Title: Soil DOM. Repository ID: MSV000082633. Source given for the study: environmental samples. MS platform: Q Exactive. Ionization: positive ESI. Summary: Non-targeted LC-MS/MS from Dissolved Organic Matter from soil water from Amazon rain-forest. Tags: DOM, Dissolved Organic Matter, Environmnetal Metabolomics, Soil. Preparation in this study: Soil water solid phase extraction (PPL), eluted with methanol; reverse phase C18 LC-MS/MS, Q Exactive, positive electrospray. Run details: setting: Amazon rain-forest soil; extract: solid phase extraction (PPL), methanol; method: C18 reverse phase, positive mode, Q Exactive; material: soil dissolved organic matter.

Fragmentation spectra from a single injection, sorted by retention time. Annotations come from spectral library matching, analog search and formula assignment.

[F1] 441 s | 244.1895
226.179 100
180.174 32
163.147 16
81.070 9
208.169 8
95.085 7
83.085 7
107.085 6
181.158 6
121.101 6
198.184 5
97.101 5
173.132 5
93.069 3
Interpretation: Putatively N-Undecanoylglycine (C13H25NO3, [M+H]+): C(CCCCCCCC)CC(=O)NCC(=O)O The spectrum does not place double bonds or branches. Class: Organic acids and derivatives > Carboxylic acids and derivatives.
Peak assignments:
226.179 C13H24NO2+ (H2O lost)
198.184 C12H24NO+ (CH2O2 lost)
181.158 C12H21O+ (CH5NO2 lost)
180.174 C12H22N+ (CH2O2 + H2O lost)
173.132 C13H17+ (H9NO3 lost)
163.147 C12H19+ (CH7NO3 lost)
121.101 C9H13+
107.085 C8H11+
97.101 C7H13+
95.085 C7H11+
83.085 C6H11+
81.070 C6H9+

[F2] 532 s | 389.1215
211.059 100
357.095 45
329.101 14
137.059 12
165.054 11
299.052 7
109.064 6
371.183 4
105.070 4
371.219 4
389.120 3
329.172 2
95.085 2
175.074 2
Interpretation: [M+H]+ of C20H20O8. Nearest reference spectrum 3-O-methylfunicone, CC=Cc1occ(C(=O)c2c(OC)cc(OC)cc2C(=O)OC)c(=O)c1OC; the fit is partial, so an isomer is as likely. Class: Organooxygen compounds.
Peak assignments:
389.120 C20H21O8+ precursor
357.095 C19H17O7+ (CH4O lost)
329.101 C18H17O6+ (C2H4O2 lost)
211.059 C10H11O5+
165.054 C9H9O3+
137.059 C8H9O2+
109.064 C7H9O+

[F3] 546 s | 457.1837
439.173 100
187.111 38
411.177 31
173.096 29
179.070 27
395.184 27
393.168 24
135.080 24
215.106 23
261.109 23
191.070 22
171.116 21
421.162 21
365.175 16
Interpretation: Level 2: C25H28O8 | [M+H]+ | C=C1C2(C)CC3C4(C)OC(C5OC56C4=CC(=O)OC6(C)C)C3(C)C13C(=O)OC(C)C3(O)C2=O. Belongs to Organoheterocyclic compounds / Dioxepanes.
Peak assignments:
439.173 C25H27O7+ (H2O lost)
421.162 C25H25O6+ (2 H2O lost)
395.184 C24H27O5+ (CH2O3 lost)
393.168 C24H25O5+ (CH2O2 + H2O lost)
215.106 C14H15O2+
191.070 C11H11O3+
187.111 C13H15O+
179.070 C10H11O3+
173.096 C12H13O+
171.116 C13H15+
135.080 C9H11O+
